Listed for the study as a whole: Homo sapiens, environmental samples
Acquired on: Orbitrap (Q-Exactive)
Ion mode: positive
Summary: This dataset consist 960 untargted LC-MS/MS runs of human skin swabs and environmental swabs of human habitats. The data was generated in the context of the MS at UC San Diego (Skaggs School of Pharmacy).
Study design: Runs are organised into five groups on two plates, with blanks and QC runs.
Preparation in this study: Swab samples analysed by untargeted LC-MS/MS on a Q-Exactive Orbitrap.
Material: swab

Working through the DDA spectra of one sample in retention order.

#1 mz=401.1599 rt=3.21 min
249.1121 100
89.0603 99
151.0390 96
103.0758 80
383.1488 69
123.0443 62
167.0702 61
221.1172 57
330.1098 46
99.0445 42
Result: Best ion formula, uncertain: C22H25O7+. Estimated probability 0.61.

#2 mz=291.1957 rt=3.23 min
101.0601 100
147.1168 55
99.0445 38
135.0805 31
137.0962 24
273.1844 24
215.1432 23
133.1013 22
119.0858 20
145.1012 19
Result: C18H27O3+; most likely C18H26O3 as [M+H]+. No structure assigned. Estimated probability 0.75.

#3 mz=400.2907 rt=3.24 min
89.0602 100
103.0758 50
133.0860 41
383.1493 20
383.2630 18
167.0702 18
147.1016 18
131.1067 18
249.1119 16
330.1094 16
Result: C18H42NO8+; most likely C18H38O8 as [M+NH4]+. No structure assigned. Likely class: Organooxygen compounds. Estimated probability 0.95.

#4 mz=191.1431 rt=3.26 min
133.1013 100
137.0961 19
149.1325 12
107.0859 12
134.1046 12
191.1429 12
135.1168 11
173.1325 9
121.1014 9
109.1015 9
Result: Ion formula C13H19O+; adduct and structure open. Estimated probability 1.00.
Possible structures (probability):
CC1=CC(=O)CC(C)(C)C1C=CC(C)O as [M+H-H2O]+: 0.04
4-(2,6,6-Trimethylcyclohexa-1,3-dienyl)but-3-en-2-one, CC(=O)C=CC1=C(C)C=CCC1(C)C as [M+H]+: 0.04
CC(=O)C=CC1C(C)=CCC(O)C1(C)C as [M+H-H2O]+: 0.04
Megastigmatrienone, C=CC=CC1C(C)=CC(=O)CC1(C)C as [M+H]+: 0.03
none of these: 0.85

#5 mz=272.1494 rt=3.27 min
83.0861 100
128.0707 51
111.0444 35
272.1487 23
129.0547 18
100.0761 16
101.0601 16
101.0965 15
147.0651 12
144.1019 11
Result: Best ion formula, uncertain: C13H22NO5+. Estimated probability 0.82.
